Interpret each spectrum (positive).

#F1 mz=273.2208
147.1172: 74 [C11H15+]; 161.1320: 40 [C12H17+]; 199.1486: 71 [C15H19+ loss of C4H10O]; 213.1272: 51; 245.1318: 47; 255.2110: 81 [C19H27+ loss of H2O]; 258.1039: 40; 258.1427: 71; 258.1978: 981 [C18H26O+•]; 273.2214: 999 [C19H29O+ (precursor)]
Interpretation: Ion formula C19H29O+; adduct and structure open. RT = 20.7 min

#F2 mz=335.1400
251.0465: 999 [C12H12O4P+ loss of C6H12]; 251.0790: 28; 293.0934: 148 [C15H18O4P+ loss of C3H6]; 335.1399: 40 [C18H24O4P+ (precursor)]
Interpretation: Ion C18H24O4P+, likely [M+H]+ of C18H23O4P; structure open. Class: Organic phosphoric acids and derivatives. RT = 21.0 min.
Chance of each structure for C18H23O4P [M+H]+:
bis(2-propan-2-ylphenyl) hydrogen phosphate, CC(C)c1ccccc1OP(=O)(O)Oc1ccccc1C(C)C: 0.06
bis(4-propan-2-ylphenyl) hydrogen phosphate, CC(C)c1ccc(OP(=O)(O)Oc2ccc(C(C)C)cc2)cc1: 0.06
bis(3-propan-2-ylphenyl) hydrogen phosphate, CC(C)c1cccc(OP(=O)(O)Oc2cccc(C(C)C)c2)c1: 0.06
something else: 0.82

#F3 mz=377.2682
95.0854: 27; 149.0960: 65 [C10H13O+]; 163.0753: 115 [C10H11O2+]; 163.1481: 62 [C12H19+]; 173.1322: 27; 175.1116: 67 [C12H15O+]; 289.2160: 999 [C19H29O2+ loss of C4H8O2]; 317.2467: 87 [C21H33O2+ loss of C2H4O2]; 321.2426: 33; 345.2424: 145 [C22H33O3+ loss of CH4O]
Interpretation: Ion formula probably C23H37O4+. RT = 21.6 min

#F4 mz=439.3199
57.0695: 66 [C4H9+]; 109.1004: 62 [C8H13+]; 149.1317: 37; 151.1473: 38; 213.1282: 35; 243.1375: 42 [C16H19O2+]; 297.1849: 88 [C20H25O2+]; 353.2470: 999 [C24H33O2+ loss of C5H10O]; 431.9985: 104; 433.0017: 49
Interpretation: Ion formula C29H43O3+; adduct and structure open. RT = 21.1 min

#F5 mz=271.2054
109.1010: 42 [C8H13+]; 159.1168: 23 [C12H15+]; 187.1117: 459 [C13H15O+ loss of C6H12]; 201.1270: 26 [C14H17O+ loss of C5H10]; 201.1635: 31 [C15H21+ loss of C4H6O]; 215.1430: 90 [C15H19O+ loss of C4H8]; 229.1590: 46 [C16H21O+ loss of C3H6]; 243.1750: 25; 243.2101: 23 [C18H27+ loss of CO]; 271.2056: 999 [C19H27O+ (precursor)]
Interpretation: Ion formula C19H27O+; adduct and structure open. RT = 20.0 min

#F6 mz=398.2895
59.0488: 70 [C3H7O+]; 71.0853: 196 [C5H11+]; 85.1009: 157 [C6H13+]; 117.0544: 999 [C5H9O3+]; 121.0646: 103 [C8H9O+]; 133.0643: 110 [C9H9O+]; 149.0957: 146 [C10H13O+]; 177.0921: 74; 247.2048: 54 [C17H27O+]; 383.9998: 101
Interpretation: Ion C22H40NO5+, likely [M+NH4]+ of C22H36O5; structure open. RT = 20.5 min

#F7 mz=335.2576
97.1009: 334 [C7H13+]; 219.1381: 215 [C14H19O2+]; 233.1524: 103 [C15H21O2+]; 251.1644: 127 [C15H23O3+ loss of C6H12]; 265.1797: 200 [C16H25O3+ loss of C5H10]; 275.2374: 138 [C19H31O+ loss of C2H4O2]; 279.1961: 150; 303.2320: 553 [C20H31O2+ loss of CH4O]; 317.2475: 107 [C21H33O2+ loss of H2O]; 335.2599: 999 [C21H35O3+ (precursor)]
Interpretation: Ion formula C21H35O3+; adduct and structure open. RT = 20.4 min

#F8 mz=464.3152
158.0960: 177 [C11H12N+]; 278.1535: 271 [C19H20NO+]; 320.1623: 237; 320.1992: 171; 335.2234: 176 [C23H29NO+•]; 352.1900: 999 [C22H26NO3+]; 362.2474: 175 [C25H32NO+]; 377.2698: 129 [C26H35NO+•]; 408.2522: 333 [C26H34NO3+ loss of C4H8]; 464.3145: 353 [C30H42NO3+ (precursor)]
Interpretation: Ion formula C30H42NO3+; adduct and structure open. RT = 21.2 min

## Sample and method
Source given for the study: environmental samples
Acquired on: Q Exactive
Preparation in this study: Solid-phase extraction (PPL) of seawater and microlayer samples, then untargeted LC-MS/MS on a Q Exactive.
Study design: Marine mesocosm experiment with a phytoplankton bloom, sampling dissolved organic matter, total organic matter, sea surface microlayer and filters over about six weeks. Runs are dated daily, so the design is a time course across sample types.
Extract: solid-phase extraction (PPL)
Material: dissolved organic matter
Setting: seaspray mesocosm
Data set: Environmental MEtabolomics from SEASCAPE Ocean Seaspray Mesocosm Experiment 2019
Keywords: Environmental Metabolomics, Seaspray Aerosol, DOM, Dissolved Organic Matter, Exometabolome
